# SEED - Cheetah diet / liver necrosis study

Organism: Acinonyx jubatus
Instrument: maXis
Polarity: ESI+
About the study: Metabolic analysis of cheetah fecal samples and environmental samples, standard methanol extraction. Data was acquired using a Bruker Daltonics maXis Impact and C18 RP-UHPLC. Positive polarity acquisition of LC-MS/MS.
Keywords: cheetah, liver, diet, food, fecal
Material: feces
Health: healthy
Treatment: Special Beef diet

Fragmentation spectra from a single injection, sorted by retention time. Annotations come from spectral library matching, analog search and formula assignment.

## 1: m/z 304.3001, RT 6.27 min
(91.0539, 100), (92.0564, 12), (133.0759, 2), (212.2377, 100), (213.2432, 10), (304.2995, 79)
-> Benzododecinium, CCCCCCCCCCCC[N+](C)(C)Cc1ccccc1 or a close isomer (C21H38N, [M]+). Likely class: Benzene and substituted derivatives.
Possible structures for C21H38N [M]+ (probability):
  Benzododecinium, CCCCCCCCCCCC[N+](C)(C)Cc1ccccc1, p=96%
  something else, p=4%
Peaks:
  91.0539 = C7H7+
  212.2377 = C14H30N+ (loss of C7H8)
  304.2995 = precursor

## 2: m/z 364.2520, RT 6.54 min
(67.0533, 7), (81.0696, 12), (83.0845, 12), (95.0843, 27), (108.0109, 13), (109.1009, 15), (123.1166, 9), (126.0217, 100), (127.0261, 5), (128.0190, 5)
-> Neutral formula C18H37NO4S ([M+H]+); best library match Tau-C16:0, SMILES CCCCCCCCCCCCCCCC(=O)NCCS(=O)(=O)O. Chain isomers are possible.
Peaks:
  81.0696 = C6H9+
  83.0845 = C6H11+
  108.0109 = C2H6NO2S+
  109.1009 = C8H13+
  123.1166 = C9H15+
  126.0217 = C2H8NO3S+

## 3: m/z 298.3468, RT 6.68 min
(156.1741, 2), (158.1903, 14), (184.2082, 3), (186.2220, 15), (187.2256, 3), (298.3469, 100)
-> Composition C20H44N+; not identified further. Likely class: Organonitrogen compounds.
Peaks:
  156.1741 = C10H22N+ (loss of C10H22)
  158.1903 = C10H24N+ (loss of C10H20)
  186.2220 = C12H28N+ (loss of C8H16)
  298.3469 = precursor

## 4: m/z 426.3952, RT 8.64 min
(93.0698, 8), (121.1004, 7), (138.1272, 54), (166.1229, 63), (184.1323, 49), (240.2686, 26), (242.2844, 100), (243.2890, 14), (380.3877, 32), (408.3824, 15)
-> Likely formula C26H51NO3 ([M+H]+, ion C26H52NO3+).
Possible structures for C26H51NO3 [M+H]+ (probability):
  CCCCCCCCCCCCCCCCNC(=O)CCCCCCCCC(=O)O (in silico), p=18%
  something else, p=82%
Peaks:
  93.0698 = C7H9+
  121.1004 = C9H13+
  138.1272 = C9H16N+
  166.1229 = C10H16NO+
  184.1323 = C10H18NO2+
  240.2686 = C16H34N+ (loss of C10H18O3)
  242.2844 = C16H36N+ (loss of C10H16O3)
  380.3877 = C25H50NO+ (loss of CH2O2)
  408.3824 = C26H50NO2+ (loss of H2O)

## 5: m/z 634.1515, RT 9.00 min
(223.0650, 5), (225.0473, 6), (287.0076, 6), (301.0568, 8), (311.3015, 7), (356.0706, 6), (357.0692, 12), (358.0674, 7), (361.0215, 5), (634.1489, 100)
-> No confident match or formula.

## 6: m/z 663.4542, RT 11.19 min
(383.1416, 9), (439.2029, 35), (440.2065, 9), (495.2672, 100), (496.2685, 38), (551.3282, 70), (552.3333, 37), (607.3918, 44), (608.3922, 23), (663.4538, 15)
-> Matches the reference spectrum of Tris(2,4-di-tert-butylphenyl)phosphate. Formula C42H63O4P, ion [M+H]+, structure CC(C)(C)c1ccc(OP(=O)(Oc2ccc(C(C)(C)C)cc2C(C)(C)C)Oc2ccc(C(C)(C)C)cc2C(C)(C)C)c(C(C)(C)C)c1.
Peaks:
  383.1416 = C22H24O4P+
  439.2029 = C26H32O4P+
  495.2672 = C30H40O4P+ (loss of C12H24)
  551.3282 = C34H48O4P+ (loss of C8H16)
  552.3333 = C34H49O4P+•
  607.3918 = C38H56O4P+ (loss of C4H8)
  663.4538 = precursor
